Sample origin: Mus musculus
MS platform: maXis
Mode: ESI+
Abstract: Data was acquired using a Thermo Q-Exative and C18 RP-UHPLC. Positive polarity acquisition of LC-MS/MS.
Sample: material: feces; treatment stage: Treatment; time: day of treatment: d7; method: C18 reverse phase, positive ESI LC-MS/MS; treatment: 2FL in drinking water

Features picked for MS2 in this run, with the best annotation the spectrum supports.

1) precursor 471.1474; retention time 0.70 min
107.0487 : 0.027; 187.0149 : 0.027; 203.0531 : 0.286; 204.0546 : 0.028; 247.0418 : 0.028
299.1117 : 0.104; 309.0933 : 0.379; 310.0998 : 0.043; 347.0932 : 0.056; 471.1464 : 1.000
Likely formula C19H28O12 ([M+Na]+, ion C19H28NaO12+). Estimated probability 0.98.
Peaks: 471.1464 C19H28NaO12+ (precursor); 347.0932 C12H20NaO10+ loss of C7H8O2; 309.0933 C13H18NaO7+ loss of C6H10O5; 299.1117 C14H19O7+ loss of C5H9NaO5; 247.0418 C7H12NaO8+; 203.0531 C6H12NaO6+; 107.0487 C7H7O+

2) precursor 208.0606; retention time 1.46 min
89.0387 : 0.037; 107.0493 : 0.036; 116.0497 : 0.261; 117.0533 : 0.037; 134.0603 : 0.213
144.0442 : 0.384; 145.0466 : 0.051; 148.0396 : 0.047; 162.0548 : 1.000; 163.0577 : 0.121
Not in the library, but it fragments like 2-oxo-1,2,3,4-tetrahydroquinoline-4-carboxylic acid (O=C1CC(C(=O)O)c2ccccc2N1) offset by +15.9949 = +O. That gives C10H9NO4 ([M+H]+). Probably an extra oxygen (hydroxylated or oxidized form); the site is not known. The scaffold is a hypothesis.
Peaks: 162.0548 C9H8NO2+ loss of CH2O2; 148.0396 C8H6NO2+ loss of C2H4O2; 144.0442 C9H6NO+ loss of CH2O2 + H2O; 134.0603 C8H8NO+ loss of C2H2O3; 107.0493 C7H7O+ loss of C3H3NO3

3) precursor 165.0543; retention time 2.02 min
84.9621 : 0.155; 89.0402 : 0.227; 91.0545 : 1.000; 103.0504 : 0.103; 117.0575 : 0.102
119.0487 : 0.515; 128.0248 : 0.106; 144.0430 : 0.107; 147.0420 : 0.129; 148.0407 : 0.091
Composition C9H9O3+; not identified further. Estimated probability 1.00.
Peaks: 119.0487 C8H7O+ loss of CH2O2; 91.0545 C7H7+ loss of C2H2O3

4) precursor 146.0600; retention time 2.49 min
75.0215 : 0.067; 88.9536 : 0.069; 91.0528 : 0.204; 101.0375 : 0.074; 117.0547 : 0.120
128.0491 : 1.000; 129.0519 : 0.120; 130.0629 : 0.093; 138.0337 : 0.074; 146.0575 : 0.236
Composition C9H8NO+; not identified further. Estimated probability 1.00.
Peaks: 128.0491 C9H6N+ loss of H2O

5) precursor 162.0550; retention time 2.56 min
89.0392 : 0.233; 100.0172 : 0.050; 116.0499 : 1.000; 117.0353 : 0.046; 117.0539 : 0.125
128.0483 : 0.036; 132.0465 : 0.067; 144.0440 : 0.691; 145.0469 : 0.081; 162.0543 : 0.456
Composition C9H8NO2+; not identified further. Estimated probability 1.00.
Peaks: 162.0543 C9H8NO2+ (precursor); 144.0440 C9H6NO+ loss of H2O; 116.0499 C8H6N+ loss of CH2O2; 89.0392 C7H5+ loss of C2H3NO2

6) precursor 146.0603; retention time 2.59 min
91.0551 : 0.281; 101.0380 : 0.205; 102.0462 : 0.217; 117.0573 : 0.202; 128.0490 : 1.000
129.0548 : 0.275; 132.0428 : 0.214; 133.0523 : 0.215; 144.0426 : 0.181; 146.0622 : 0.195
Composition C9H8NO+; not identified further. Estimated probability 1.00.
Peaks: 133.0523 C8H7NO+•; 128.0490 C9H6N+ loss of H2O; 117.0573 C8H7N+•; 102.0462 C8H6+•; 101.0380 C8H5+ loss of CH3NO; 91.0551 C7H7+ loss of C2HNO

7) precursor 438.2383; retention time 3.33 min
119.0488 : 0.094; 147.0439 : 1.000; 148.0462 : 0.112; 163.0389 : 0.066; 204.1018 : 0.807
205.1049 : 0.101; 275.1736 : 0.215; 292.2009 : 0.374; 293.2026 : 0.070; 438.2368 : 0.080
Neutral formula C25H31N3O4 ([M+H]+); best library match Dicoumaroyl Spermidine, SMILES c1(O)ccc(C=CC(=O)NCCCNCCCCNC(=O)C=Cc2ccc(O)cc2)cc1. Compound class: Benzenoids > Benzene and substituted derivatives.
Peaks: 438.2368 C25H32N3O4+ (precursor); 292.2009 C16H26N3O2+ loss of C9H6O2; 204.1018 C12H14NO2+; 147.0439 C9H7O2+ coumaroyl acylium; 119.0488 C8H7O+

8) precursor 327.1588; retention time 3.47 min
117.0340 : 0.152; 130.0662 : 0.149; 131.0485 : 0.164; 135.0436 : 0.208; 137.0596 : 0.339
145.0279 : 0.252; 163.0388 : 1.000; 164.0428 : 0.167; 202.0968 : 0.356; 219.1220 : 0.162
Composition C20H23O4+; not identified further. Estimated probability 0.98.
Peaks: 163.0388 C9H7O3+ loss of C11H16O; 145.0279 C9H5O2+ loss of C11H18O2; 137.0596 C8H9O2+ loss of C12H14O2; 135.0436 C8H7O2+ loss of C12H16O2; 131.0485 C9H7O+ loss of C11H16O3; 117.0340 C8H5O+

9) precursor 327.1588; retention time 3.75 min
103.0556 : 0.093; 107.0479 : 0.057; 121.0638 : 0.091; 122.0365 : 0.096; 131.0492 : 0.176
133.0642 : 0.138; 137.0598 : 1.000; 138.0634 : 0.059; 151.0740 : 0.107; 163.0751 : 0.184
Composition C20H23O4+; not identified further. Estimated probability 1.00.
Peaks: 163.0751 C10H11O2+ loss of C10H12O2; 137.0598 C8H9O2+ loss of C12H14O2; 133.0642 C9H9O+ loss of C11H14O3; 131.0492 C9H7O+ loss of C11H16O3; 121.0638 C8H9O+

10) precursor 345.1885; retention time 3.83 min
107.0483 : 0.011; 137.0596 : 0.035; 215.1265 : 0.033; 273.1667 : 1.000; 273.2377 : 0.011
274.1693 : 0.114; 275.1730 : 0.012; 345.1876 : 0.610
Likely formula C15H30O7 ([M+Na]+, ion C15H30NaO7+). Estimated probability 0.98.
Peaks: 345.1876 C15H30NaO7+ (precursor); 273.1667 C12H26NaO5+ loss of C3H4O2
Candidates for C15H30O7 [M+Na]+, with the chance of each: CC(O)COC(C)COC(C)COC(C)COCCC(=O)O, p=22%; CC(O)COC(C)COC(C)COC(C)COC(C)C(=O)O (in silico), p=12%; CCCCOCCOCCOCCOCCOCCC(=O)O, p=7%; not listed, p=59%

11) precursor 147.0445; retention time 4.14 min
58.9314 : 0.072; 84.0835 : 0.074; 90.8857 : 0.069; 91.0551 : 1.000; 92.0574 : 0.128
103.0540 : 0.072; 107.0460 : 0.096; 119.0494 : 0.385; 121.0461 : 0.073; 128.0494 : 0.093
Composition C9H7O2+; not identified further. May be an in-source fragment. Estimated probability 0.95.
Peaks: 119.0494 C8H7O+ loss of CO; 103.0540 C8H7+ loss of CO2; 91.0551 C7H7+ loss of C2O2

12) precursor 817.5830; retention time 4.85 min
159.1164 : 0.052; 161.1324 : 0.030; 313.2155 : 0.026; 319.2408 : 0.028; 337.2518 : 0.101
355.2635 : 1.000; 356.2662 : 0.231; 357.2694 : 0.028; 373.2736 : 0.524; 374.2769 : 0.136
Composition C48H81O10+; not identified further. Likely class: Steroids and steroid derivatives. Estimated probability 1.00.
Peaks: 373.2736 C24H37O3+; 355.2635 C24H35O2+; 337.2518 C24H33O+; 159.1164 C12H15+
Candidates for C24H40O5 [2M+H]+, with the chance of each: cholic acid, CC(CCC(=O)O)C1CCC2C3C(O)CC4CC(O)CCC4(C)C3CC(O)C12C, p=30%; not listed, p=70%

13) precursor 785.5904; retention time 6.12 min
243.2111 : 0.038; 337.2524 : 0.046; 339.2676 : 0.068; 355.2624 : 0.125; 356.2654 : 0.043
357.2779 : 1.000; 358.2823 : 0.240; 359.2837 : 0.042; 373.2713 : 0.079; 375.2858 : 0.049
Composition C48H81O8+; not identified further. Likely class: Steroids and steroid derivatives. Estimated probability 1.00.
Peaks: 357.2779 C24H37O2+; 355.2624 C24H35O2+; 339.2676 C24H35O+; 337.2524 C24H33O+
Candidates for C24H40O4 [2M+H]+, with the chance of each: Deoxycholic acid, CC(CCC(=O)O)C1CCC2C3CCC4CC(O)CCC4(C)C3CC(O)C12C, p=30%; ChenoDeoxyCholic acid, CC(CCC(=O)O)C1CCC2C3C(O)CC4CC(O)CCC4(C)C3CCC12C, p=13%; Hyodeoxycholic acid, CC(CCC(=O)O)C1CCC2C3CC(O)C4CC(O)CCC4(C)C3CCC12C, p=5%; CC(CCC(=O)O)C1CCC2C3CCC4CC(O)CCC4(C)C3C(O)CC12C, p=4%; 1beta,3alpha-Dihydroxy-5beta-cholan-24-oic Acid, CC(CCC(=O)O)C1CCC2C3CCC4CC(O)CC(O)C4(C)C3CCC12C, p=3%; not listed, p=45%

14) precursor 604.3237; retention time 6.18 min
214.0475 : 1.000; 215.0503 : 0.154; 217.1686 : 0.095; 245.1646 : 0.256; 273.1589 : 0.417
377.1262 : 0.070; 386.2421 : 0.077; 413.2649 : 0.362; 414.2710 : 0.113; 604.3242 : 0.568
Likely formula C34H47NO7 ([M+Na]+, ion C34H47NNaO7+). Likely class: Steroids and steroid derivatives. Another ion of the same compound would help confirm this. Estimated probability 0.90.
Peaks: 604.3242 C34H47NNaO7+ (precursor); 413.2649 C24H38NaO4+ loss of C10H9NO3; 214.0475 C10H9NNaO3+

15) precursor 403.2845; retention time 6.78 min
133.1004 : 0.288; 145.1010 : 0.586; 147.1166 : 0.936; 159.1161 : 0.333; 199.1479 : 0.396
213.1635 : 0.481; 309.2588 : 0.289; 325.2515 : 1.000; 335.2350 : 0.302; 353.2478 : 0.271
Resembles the [M+H-H2O]+ spectrum of 3-alpha-7-beta-12-keto (CC(CCC(=O)O)C1CCC2C3C(O)CC4CC(O)CCC4(C)C3CC(=O)C12C, m/z 389.2686); the precursor differs by +CH2. Ion formula C25H39O4+. The link is tentative.
Peaks: 353.2478 C24H33O2+ loss of CH6O2; 325.2515 C23H33O+ loss of C2H6O3; 213.1635 C16H21+ loss of C9H18O4; 199.1479 C15H19+; 159.1161 C12H15+; 147.1166 C11H15+; 145.1010 C11H13+; 133.1004 C10H13+
